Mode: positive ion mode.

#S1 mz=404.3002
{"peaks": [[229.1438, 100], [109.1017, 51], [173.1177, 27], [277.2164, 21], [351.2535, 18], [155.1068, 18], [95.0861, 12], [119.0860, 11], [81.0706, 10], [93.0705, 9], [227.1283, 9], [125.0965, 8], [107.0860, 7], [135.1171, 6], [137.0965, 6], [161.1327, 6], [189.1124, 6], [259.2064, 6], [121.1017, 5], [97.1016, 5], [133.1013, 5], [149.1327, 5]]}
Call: Ion C21H42NO6+, likely [M+NH4]+ of C21H38O6; structure open. (p = 0.95). Retention 8.1 min.
Peaks:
  81.0706 C6H9+
  93.0705 C7H9+
  95.0861 C7H11+
  97.1016 C7H13+
  107.0860 C8H11+
  109.1017 C8H13+
  119.0860 C9H11+
  121.1017 C9H13+
  125.0965 C8H13O+
  133.1013 C10H13+
  135.1171 C10H15+
  137.0965 C9H13O+
  149.1327 C11H17+
  155.1068 C9H15O2+
  161.1327 C12H17+
  173.1177 C9H17O3+
  189.1124 C9H17O4+
  229.1438 C12H21O4+
  259.2064 C18H27O+
  277.2164 C18H29O2+
  351.2535 C21H35O4+ (loss of 2 H2O + NH3)

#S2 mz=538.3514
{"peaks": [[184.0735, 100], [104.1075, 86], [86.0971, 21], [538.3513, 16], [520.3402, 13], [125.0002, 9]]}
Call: [M+H]+ of LPC 18:1;O, C26H52NO8P. (p = 0.91). Retention 7.6 min.
Peaks:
  86.0971 C5H12N+
  104.1075 C5H14NO+
  125.0002 C2H6O4P+
  184.0735 C5H15NO4P+
  520.3402 C26H51NO7P+ (loss of H2O)
  538.3513 C26H53NO8P+ (precursor)

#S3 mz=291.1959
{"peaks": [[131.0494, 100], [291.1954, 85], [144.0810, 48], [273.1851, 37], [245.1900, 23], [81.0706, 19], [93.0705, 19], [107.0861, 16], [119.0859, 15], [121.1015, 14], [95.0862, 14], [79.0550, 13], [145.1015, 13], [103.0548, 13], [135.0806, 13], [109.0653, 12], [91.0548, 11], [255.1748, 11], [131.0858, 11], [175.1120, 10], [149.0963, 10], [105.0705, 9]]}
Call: Composition C18H27O3+; not identified further. (p = 1.00). Retention 7.6 min.
Peaks:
  79.0550 C6H7+
  81.0706 C6H9+
  91.0548 C7H7+
  93.0705 C7H9+
  95.0862 C7H11+
  103.0548 C8H7+
  105.0705 C8H9+
  107.0861 C8H11+
  109.0653 C7H9O+
  119.0859 C9H11+
  121.1015 C9H13+
  131.0494 C9H7O+
  131.0858 C10H11+
  135.0806 C9H11O+
  145.1015 C11H13+
  149.0963 C10H13O+
  175.1120 C12H15O+
  245.1900 C17H25O+ (loss of CH2O2)
  255.1748 C18H23O+ (loss of 2 H2O)
  273.1851 C18H25O2+ (loss of H2O)
  291.1954 C18H27O3+ (precursor)

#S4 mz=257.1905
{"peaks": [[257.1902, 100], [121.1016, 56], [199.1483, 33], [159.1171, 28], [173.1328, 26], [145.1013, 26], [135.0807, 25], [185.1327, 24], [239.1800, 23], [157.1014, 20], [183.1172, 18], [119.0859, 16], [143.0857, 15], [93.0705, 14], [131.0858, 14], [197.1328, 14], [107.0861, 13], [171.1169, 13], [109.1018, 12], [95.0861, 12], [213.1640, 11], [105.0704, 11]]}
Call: Composition C18H25O+; not identified further. Likely class: Prenol lipids. (p = 1.00). Retention 7.8 min.
Peaks:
  93.0705 C7H9+
  95.0861 C7H11+
  105.0704 C8H9+
  107.0861 C8H11+
  109.1018 C8H13+
  119.0859 C9H11+
  121.1016 C9H13+
  131.0858 C10H11+
  135.0807 C9H11O+
  143.0857 C11H11+
  145.1013 C11H13+
  157.1014 C12H13+
  159.1171 C12H15+ (loss of C6H10O)
  171.1169 C13H15+ (loss of C5H10O)
  173.1328 C13H17+ (loss of C5H8O)
  183.1172 C14H15+ (loss of C4H10O)
  185.1327 C14H17+ (loss of C4H8O)
  197.1328 C15H17+ (loss of C3H8O)
  199.1483 C15H19+ (loss of C3H6O)
  213.1640 C16H21+ (loss of C2H4O)
  239.1800 C18H23+ (loss of H2O)
  257.1902 C18H25O+ (precursor)

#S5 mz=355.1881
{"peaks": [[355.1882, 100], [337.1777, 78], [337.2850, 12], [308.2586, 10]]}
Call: Ion C20H28NaO4+, likely [M+Na]+ of C20H28O4; structure open. (p = 0.93). Retention 7.6 min.
Peaks:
  337.1777 C20H26NaO3+ (loss of H2O)
  355.1882 C20H28NaO4+ (precursor)

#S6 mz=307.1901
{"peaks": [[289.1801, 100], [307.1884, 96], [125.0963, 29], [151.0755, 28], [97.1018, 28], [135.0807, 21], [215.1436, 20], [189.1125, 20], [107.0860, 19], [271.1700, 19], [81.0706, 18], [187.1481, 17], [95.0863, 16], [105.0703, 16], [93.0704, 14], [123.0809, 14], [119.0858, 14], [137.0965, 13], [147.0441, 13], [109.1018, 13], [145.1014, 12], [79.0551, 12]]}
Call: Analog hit: FA 18:2;O3 | [M+H-2H2O]+ | delta +13.9793 | +O -H2. Ion formula C18H27O4+. Treat the relationship as a lead only. Retention 8.0 min.
Peaks:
  79.0551 C6H7+
  81.0706 C6H9+
  93.0704 C7H9+
  95.0863 C7H11+
  97.1018 C7H13+
  105.0703 C8H9+
  107.0860 C8H11+
  109.1018 C8H13+
  119.0858 C9H11+
  123.0809 C8H11O+
  125.0963 C8H13O+
  135.0807 C9H11O+
  137.0965 C9H13O+
  145.1014 C11H13+
  151.0755 C9H11O2+
  189.1125 C9H17O4+
  271.1700 C18H23O2+ (loss of 2 H2O)
  289.1801 C18H25O3+ (loss of H2O)
  307.1884 C18H27O4+ (precursor)

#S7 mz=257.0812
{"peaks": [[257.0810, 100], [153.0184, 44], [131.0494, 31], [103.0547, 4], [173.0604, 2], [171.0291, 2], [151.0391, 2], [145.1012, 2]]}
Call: Level 2: Pinocembrin | C15H12O4 | [M+H]+ | O=C1CC(c2ccccc2)Oc2cc(O)cc(O)c21. Class: Flavonoids. Retention 7.5 min.
Peaks:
  103.0547 C8H7+
  131.0494 C9H7O+
  151.0391 C8H7O3+
  153.0184 C7H5O4+
  173.0604 C11H9O2+ (loss of C4H4O2)
  257.0810 C15H13O4+ (precursor)

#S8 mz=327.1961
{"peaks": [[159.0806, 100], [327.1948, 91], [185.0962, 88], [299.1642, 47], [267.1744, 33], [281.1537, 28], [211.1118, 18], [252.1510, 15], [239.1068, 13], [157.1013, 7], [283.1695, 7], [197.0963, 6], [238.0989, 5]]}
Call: Composition C21H27O3+; not identified further. (p = 1.00). Retention 8.0 min.
Peaks:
  157.1013 C12H13+
  159.0806 C11H11O+
  185.0962 C13H13O+
  197.0963 C14H13O+
  211.1118 C15H15O+
  239.1068 C16H15O2+ (loss of C5H12O)
  252.1510 C18H20O+•
  267.1744 C19H23O+ (loss of C2H4O2)
  281.1537 C19H21O2+ (loss of C2H6O)
  283.1695 C19H23O2+ (loss of C2H4O)
  299.1642 C19H23O3+ (loss of C2H4)
  327.1948 C21H27O3+ (precursor)

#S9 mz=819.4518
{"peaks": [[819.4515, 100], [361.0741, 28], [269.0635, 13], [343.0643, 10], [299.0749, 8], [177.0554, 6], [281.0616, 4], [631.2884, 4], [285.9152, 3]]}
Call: Ion C42H68NaO14+, likely [M+Na]+ of C42H68O14; structure open. Likely class: Prenol lipids. (p = 0.94). Retention 7.6 min.
Possible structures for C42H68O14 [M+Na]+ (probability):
  Soyasaponin III, CC1(C)CC(O)C2(C)CCC3(C)C(=CCC4C5(C)CCC(OC6OC(C(=O)O)C(O)C(O)C6OC6OC(CO)C(O)C(O)C6O)C(C)(CO)C5CCC43C)C2C1: 0.47
  CC1(C)CCC2(CO)C(O)CC3(C)C(=CCC4C5(C)CCC(OC6OC(C(=O)O)C(O)C(O)C6OC6OC(CO)C(O)C(O)C6O)C(C)(C)C5CCC43C)C2C1: 0.05
  CC1(C)CCC2(C(=O)O)CCC3(C)C(CCC4C5(C)CCCC(C)(OC6OC(C(=O)O)C(O)C(O)C6OC6OC(CO)C(O)C(O)C6O)C5CCC43C)C2(C)C1: 0.04
  something else: 0.44
Peaks:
  177.0554 C10H9O3+
  269.0635 C10H14NaO7+
  299.0749 C11H16NaO8+
  343.0643 C12H16NaO10+
  361.0741 C12H18NaO11+
  819.4515 C42H68NaO14+ (precursor)

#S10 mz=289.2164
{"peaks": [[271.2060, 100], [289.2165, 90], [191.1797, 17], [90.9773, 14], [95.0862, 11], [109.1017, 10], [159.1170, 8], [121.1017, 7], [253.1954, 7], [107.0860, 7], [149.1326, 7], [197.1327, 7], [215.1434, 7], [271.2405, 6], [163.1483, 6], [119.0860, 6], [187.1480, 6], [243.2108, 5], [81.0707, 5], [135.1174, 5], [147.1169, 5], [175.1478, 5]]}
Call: Composition C19H29O2+; not identified further. (p = 1.00). Retention 8.1 min.
Peaks:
  81.0707 C6H9+
  95.0862 C7H11+
  107.0860 C8H11+
  109.1017 C8H13+
  119.0860 C9H11+
  121.1017 C9H13+
  135.1174 C10H15+
  147.1169 C11H15+
  149.1326 C11H17+
  159.1170 C12H15+
  163.1483 C12H19+
  175.1478 C13H19+
  187.1480 C14H19+
  191.1797 C14H23+ (loss of C5H6O2)
  215.1434 C15H19O+ (loss of C4H10O)
  243.2108 C18H27+ (loss of CH2O2)
  253.1954 C19H25+ (loss of 2 H2O)
  271.2060 C19H27O+ (loss of H2O)
  289.2165 C19H29O2+ (precursor)

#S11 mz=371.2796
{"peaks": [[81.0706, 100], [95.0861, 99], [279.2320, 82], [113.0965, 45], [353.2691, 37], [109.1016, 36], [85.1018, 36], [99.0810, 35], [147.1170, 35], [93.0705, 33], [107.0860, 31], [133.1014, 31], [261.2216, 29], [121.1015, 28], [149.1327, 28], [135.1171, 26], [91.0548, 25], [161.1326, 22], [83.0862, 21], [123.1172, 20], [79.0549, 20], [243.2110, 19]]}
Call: Composition C21H39O5+; not identified further. (p = 1.00). Retention 7.7 min.
Peaks:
  79.0549 C6H7+
  81.0706 C6H9+
  83.0862 C6H11+
  85.1018 C6H13+
  91.0548 C7H7+
  93.0705 C7H9+
  95.0861 C7H11+
  99.0810 C6H11O+
  107.0860 C8H11+
  109.1016 C8H13+
  113.0965 C7H13O+
  121.1015 C9H13+
  123.1172 C9H15+
  133.1014 C10H13+
  135.1171 C10H15+
  147.1170 C11H15+
  149.1327 C11H17+
  161.1326 C12H17+
  243.2110 C18H27+
  261.2216 C18H29O+
  279.2320 C18H31O2+ (loss of C3H8O3)
  353.2691 C21H37O4+ (loss of H2O)

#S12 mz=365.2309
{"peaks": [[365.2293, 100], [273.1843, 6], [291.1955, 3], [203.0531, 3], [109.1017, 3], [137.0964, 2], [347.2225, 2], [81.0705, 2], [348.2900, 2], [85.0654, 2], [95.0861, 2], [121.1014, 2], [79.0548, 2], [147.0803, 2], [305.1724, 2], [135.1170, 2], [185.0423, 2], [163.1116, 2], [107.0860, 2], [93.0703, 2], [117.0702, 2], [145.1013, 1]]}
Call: Composition C19H34NaO5+; not identified further. This ion alone may not settle the call. (p = 0.90). Retention 7.7 min.
Peaks:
  79.0548 C6H7+
  81.0705 C6H9+
  85.0654 C5H9O+
  93.0703 C7H9+
  95.0861 C7H11+
  107.0860 C8H11+
  109.1017 C8H13+
  117.0702 C9H9+
  121.1014 C9H13+
  135.1170 C10H15+
  137.0964 C9H13O+
  145.1013 C11H13+
  147.0803 C10H11O+
  163.1116 C11H15O+
  185.0423 C6H10NaO5+
  291.1955 C18H27O3+ (loss of CH7NaO2)
  305.1724 C16H26NaO4+ (loss of C3H8O)
  365.2293 C19H34NaO5+ (precursor)

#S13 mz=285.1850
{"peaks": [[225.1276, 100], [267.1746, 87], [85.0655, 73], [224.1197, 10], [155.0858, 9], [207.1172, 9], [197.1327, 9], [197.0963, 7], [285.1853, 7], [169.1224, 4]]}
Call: Composition C19H25O2+; not identified further. (p = 1.00). Retention 8.2 min.
Peaks:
  85.0655 C5H9O+
  155.0858 C12H11+
  169.1224 C10H17O2+
  197.0963 C14H13O+ (loss of C5H12O)
  197.1327 C15H17+ (loss of C4H8O2)
  207.1172 C16H15+ (loss of C3H10O2)
  224.1197 C16H16O+•
  225.1276 C16H17O+ (loss of C3H8O)
  267.1746 C19H23O+ (loss of H2O)
  285.1853 C19H25O2+ (precursor)

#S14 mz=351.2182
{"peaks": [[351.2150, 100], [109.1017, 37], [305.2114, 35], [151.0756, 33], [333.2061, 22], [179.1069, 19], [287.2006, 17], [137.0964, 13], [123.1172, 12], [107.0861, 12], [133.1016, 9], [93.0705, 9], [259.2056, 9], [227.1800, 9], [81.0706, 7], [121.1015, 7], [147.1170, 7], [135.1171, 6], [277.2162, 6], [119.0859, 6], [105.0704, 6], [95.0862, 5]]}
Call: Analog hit: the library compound | C=C1CCC2C(C)(C(=O)O)CCCC2(C)C1CCC(=CCO)CO | [M+H-H2O]+ | delta +31.9898 | +O2. That gives C20H31O5+. The formula is firmer than the structure. Retention 8.1 min.
Peaks:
  81.0706 C6H9+
  93.0705 C7H9+
  95.0862 C7H11+
  105.0704 C8H9+
  107.0861 C8H11+
  109.1017 C8H13+
  119.0859 C9H11+
  121.1015 C9H13+
  123.1172 C9H15+
  133.1016 C10H13+
  135.1171 C10H15+
  147.1170 C11H15+
  151.0756 C9H11O2+
  179.1069 C11H15O2+
  287.2006 C19H27O2+ (loss of CH2O2 + H2O)
  305.2114 C19H29O3+ (loss of CH2O2)
  333.2061 C20H29O4+ (loss of H2O)
  351.2150 C20H31O5+ (precursor)

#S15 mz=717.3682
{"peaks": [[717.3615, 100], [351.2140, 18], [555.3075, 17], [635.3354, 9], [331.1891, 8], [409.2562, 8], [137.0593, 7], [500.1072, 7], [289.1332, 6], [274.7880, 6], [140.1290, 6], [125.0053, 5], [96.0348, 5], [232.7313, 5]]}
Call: Not annotated. Retention 7.8 min.

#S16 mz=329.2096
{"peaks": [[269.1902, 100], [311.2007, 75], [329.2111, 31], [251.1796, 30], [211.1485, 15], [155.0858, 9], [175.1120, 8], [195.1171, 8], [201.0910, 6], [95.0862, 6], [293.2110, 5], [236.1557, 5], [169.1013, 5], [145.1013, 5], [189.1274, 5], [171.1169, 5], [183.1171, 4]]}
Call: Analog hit: 9-hydroxy-7-(2-hydroxypropan-2-yl)-1,4a-dimethyl-2,3,4,9,10,10a-hexahydrophenanthrene-1-carboxylic acid | CC(C)(O)c1ccc2c(c1)C(O)CC1C(C)(C(=O)O)CCCC21C | [M+H-H2O]+ | delta +14.0157 | +CH2. Ion formula C21H29O3+. Reads as one more CH2 (methylated form or homolog). The formula is firmer than the structure. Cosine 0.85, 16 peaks. Retention 7.5 min.
Peaks:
  95.0862 C7H11+
  145.1013 C11H13+
  155.0858 C12H11+
  169.1013 C13H13+
  171.1169 C13H15+
  175.1120 C12H15O+
  183.1171 C14H15+
  189.1274 C13H17O+
  195.1171 C15H15+
  211.1485 C16H19+
  251.1796 C19H23+ (loss of C2H6O3)
  269.1902 C19H25O+ (loss of C2H4O2)
  311.2007 C21H27O2+ (loss of H2O)
  329.2111 C21H29O3+ (precursor)

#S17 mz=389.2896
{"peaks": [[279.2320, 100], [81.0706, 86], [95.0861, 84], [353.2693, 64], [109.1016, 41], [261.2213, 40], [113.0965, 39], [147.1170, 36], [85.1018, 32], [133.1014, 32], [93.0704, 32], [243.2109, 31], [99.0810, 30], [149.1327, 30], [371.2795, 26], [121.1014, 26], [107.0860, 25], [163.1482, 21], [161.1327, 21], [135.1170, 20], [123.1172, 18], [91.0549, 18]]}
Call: Ion C21H41O6+, likely [M+H]+ of C21H40O6; structure open. Likely class: Fatty Acyls. (p = 0.97). Retention 7.7 min.
Peaks:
  81.0706 C6H9+
  85.1018 C6H13+
  91.0549 C7H7+
  93.0704 C7H9+
  95.0861 C7H11+
  99.0810 C6H11O+
  107.0860 C8H11+
  109.1016 C8H13+
  113.0965 C7H13O+
  121.1014 C9H13+
  123.1172 C9H15+
  133.1014 C10H13+
  135.1170 C10H15+
  147.1170 C11H15+
  149.1327 C11H17+
  161.1327 C12H17+
  163.1482 C12H19+
  243.2109 C18H27+
  261.2213 C18H29O+
  279.2320 C18H31O2+
  353.2693 C21H37O4+ (loss of 2 H2O)
  371.2795 C21H39O5+ (loss of H2O)

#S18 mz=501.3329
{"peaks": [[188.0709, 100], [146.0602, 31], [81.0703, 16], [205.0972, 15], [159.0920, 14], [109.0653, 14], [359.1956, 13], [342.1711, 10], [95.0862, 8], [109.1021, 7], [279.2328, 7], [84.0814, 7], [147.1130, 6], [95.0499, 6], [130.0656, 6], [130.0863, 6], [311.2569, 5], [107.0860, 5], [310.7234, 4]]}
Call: Ion C29H45N2O5+, likely [M+H]+ of C29H44N2O5; structure open. Likely class: Carboxylic acids and derivatives. (p = 0.96). Retention 7.9 min.
Possible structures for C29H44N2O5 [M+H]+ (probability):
  O=C(CCCCCCCC1OC1CCCCCCCCO)NC(Cc1c[nH]c2ccccc12)C(=O)O (in silico): 0.06
  O=C(O)CCCCCCCCCCCCCCCCC(=O)NC(Cc1c[nH]c2ccccc12)C(=O)O (in silico): 0.05
  something else: 0.89
Peaks:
  81.0703 C6H9+
  84.0814 C5H10N+
  95.0499 C6H7O+
  95.0862 C7H11+
  107.0860 C8H11+
  109.0653 C7H9O+
  109.1021 C8H13+
  130.0656 C9H8N+
  130.0863 C6H12NO2+
  146.0602 C9H8NO+
  147.1130 C6H15N2O2+
  159.0920 C10H11N2+
  188.0709 C11H10NO2+
  205.0972 C11H13N2O2+
  279.2328 C18H31O2+
  342.1711 C20H24NO4+
  359.1956 C20H27N2O4+

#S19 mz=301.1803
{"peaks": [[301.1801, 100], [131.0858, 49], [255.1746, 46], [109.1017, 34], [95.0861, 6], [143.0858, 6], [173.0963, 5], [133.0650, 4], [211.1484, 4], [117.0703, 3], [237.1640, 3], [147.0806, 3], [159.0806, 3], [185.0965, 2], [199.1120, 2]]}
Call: Composition C19H25O3+; not identified further. Likely class: Prenol lipids. (p = 1.00). Retention 8.1 min.
Peaks:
  95.0861 C7H11+
  109.1017 C8H13+
  117.0703 C9H9+
  131.0858 C10H11+
  133.0650 C9H9O+
  143.0858 C11H11+
  147.0806 C10H11O+
  159.0806 C11H11O+
  173.0963 C12H13O+
  185.0965 C13H13O+
  199.1120 C14H15O+
  211.1484 C16H19+ (loss of C3H6O3)
  237.1640 C18H21+ (loss of CH2O2 + H2O)
  255.1746 C18H23O+ (loss of CH2O2)
  301.1801 C19H25O3+ (precursor)

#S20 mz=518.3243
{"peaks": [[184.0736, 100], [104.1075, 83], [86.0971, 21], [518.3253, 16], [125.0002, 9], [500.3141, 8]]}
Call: lysophosphatidylcholine; LPC 18:3; C26H48NO7P; [M+H]+. Retention 7.5 min.
Peaks:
  86.0971 C5H12N+
  104.1075 C5H14NO+
  125.0002 C2H6O4P+
  184.0736 C5H15NO4P+
  500.3141 C26H47NO6P+ (loss of H2O)
  518.3253 C26H49NO7P+ (precursor)

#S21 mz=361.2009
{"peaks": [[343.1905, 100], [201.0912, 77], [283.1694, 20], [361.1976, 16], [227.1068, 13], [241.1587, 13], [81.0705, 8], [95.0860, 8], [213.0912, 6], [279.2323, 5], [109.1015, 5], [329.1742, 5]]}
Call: Composition C21H29O5+; not identified further. Likely class: Prenol lipids. (p = 1.00). Retention 7.9 min.
Peaks:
  81.0705 C6H9+
  95.0860 C7H11+
  109.1015 C8H13+
  201.0912 C13H13O2+
  213.0912 C14H13O2+
  227.1068 C15H15O2+
  241.1587 C17H21O+
  283.1694 C19H23O2+ (loss of C2H6O3)
  329.1742 C20H25O4+ (loss of CH4O)
  343.1905 C21H27O4+ (loss of H2O)
  361.1976 C21H29O5+ (precursor)

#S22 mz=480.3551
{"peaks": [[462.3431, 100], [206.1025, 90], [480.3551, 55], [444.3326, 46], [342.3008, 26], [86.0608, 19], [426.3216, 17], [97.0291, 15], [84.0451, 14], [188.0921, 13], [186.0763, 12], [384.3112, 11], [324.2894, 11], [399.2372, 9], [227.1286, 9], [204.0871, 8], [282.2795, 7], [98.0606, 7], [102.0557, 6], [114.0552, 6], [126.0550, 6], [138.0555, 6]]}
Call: Ion C24H50NO8+, likely [M+H]+ of C24H49NO8; structure open. (p = 0.97). Retention 8.1 min.
Peaks:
  84.0451 C4H6NO+
  86.0608 C4H8NO+
  97.0291 C5H5O2+
  98.0606 C5H8NO+
  102.0557 C4H8NO2+
  114.0552 C5H8NO2+
  126.0550 C6H8NO2+
  138.0555 C7H8NO2+
  186.0763 C8H12NO4+
  188.0921 C8H14NO4+
  204.0871 C8H14NO5+
  206.1025 C8H16NO5+
  227.1286 C12H19O4+
  282.2795 C18H36NO+
  342.3008 C20H40NO3+
  384.3112 C22H42NO4+ (loss of C2H8O4)
  426.3216 C24H44NO5+ (loss of 3 H2O)
  444.3326 C24H46NO6+ (loss of 2 H2O)
  462.3431 C24H48NO7+ (loss of H2O)
  480.3551 C24H50NO8+ (precursor)

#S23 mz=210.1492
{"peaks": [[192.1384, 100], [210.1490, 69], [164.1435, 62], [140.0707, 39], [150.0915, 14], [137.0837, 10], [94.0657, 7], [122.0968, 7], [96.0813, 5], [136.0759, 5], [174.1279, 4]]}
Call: Ion C12H20NO2+, likely [M+H]+ of C12H19NO2; structure open. (p = 0.82). Retention 7.7 min.
Peaks:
  94.0657 C6H8N+
  96.0813 C6H10N+
  122.0968 C8H12N+ (loss of C4H8O2)
  136.0759 C8H10NO+ (loss of C4H10O)
  137.0837 C8H11NO+•
  140.0707 C7H10NO2+ (loss of C5H10)
  150.0915 C9H12NO+ (loss of C3H8O)
  164.1435 C11H18N+ (loss of CH2O2)
  174.1279 C12H16N+ (loss of 2 H2O)
  192.1384 C12H18NO+ (loss of H2O)
  210.1490 C12H20NO2+ (precursor)

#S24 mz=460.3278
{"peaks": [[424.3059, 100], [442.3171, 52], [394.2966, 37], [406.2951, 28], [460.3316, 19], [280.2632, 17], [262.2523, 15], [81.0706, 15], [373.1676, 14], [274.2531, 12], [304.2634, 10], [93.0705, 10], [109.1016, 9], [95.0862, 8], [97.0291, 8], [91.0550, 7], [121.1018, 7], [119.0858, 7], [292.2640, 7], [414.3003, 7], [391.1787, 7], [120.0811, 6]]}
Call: Composition C24H46NO7+; not identified further. (p = 0.96). Retention 7.9 min.
Peaks:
  81.0706 C6H9+
  91.0550 C7H7+
  93.0705 C7H9+
  95.0862 C7H11+
  97.0291 C5H5O2+
  109.1016 C8H13+
  119.0858 C9H11+
  120.0811 C8H10N+
  121.1018 C9H13+
  262.2523 C18H32N+
  280.2632 C18H34NO+
  292.2640 C19H34NO+
  394.2966 C23H40NO4+ (loss of CH6O3)
  406.2951 C24H40NO4+ (loss of 3 H2O)
  424.3059 C24H42NO5+ (loss of 2 H2O)
  442.3171 C24H44NO6+ (loss of H2O)
  460.3316 C24H46NO7+ (precursor)

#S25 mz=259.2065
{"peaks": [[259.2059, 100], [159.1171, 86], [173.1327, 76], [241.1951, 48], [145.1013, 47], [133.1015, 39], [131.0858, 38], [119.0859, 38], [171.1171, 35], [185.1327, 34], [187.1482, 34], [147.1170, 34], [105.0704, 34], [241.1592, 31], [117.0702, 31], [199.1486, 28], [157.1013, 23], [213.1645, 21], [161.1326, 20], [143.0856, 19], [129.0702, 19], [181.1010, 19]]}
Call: Composition C18H27O+; not identified further. Likely class: Fatty Acyls. (p = 1.00). Retention 7.8 min.
Peaks:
  105.0704 C8H9+
  117.0702 C9H9+
  119.0859 C9H11+
  129.0702 C10H9+
  131.0858 C10H11+
  133.1015 C10H13+
  143.0856 C11H11+
  145.1013 C11H13+
  147.1170 C11H15+
  157.1013 C12H13+
  159.1171 C12H15+
  161.1326 C12H17+ (loss of C6H10O)
  171.1171 C13H15+ (loss of C5H12O)
  173.1327 C13H17+ (loss of C5H10O)
  185.1327 C14H17+ (loss of C4H10O)
  187.1482 C14H19+ (loss of C4H8O)
  199.1486 C15H19+ (loss of C3H8O)
  213.1645 C16H21+ (loss of C2H6O)
  241.1951 C18H25+ (loss of H2O)
  259.2059 C18H27O+ (precursor)

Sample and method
Sample origin: Mus musculus
MS platform: Q Exactive
Preparation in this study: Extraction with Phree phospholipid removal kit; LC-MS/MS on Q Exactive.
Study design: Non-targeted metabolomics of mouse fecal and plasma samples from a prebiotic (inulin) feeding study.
Run details: extract: Phree phospholipid removal kit; treatment: inulin prebiotic
Dataset: Plasma and Fecal Samples
Keywords: metabolomics, plasma
Repository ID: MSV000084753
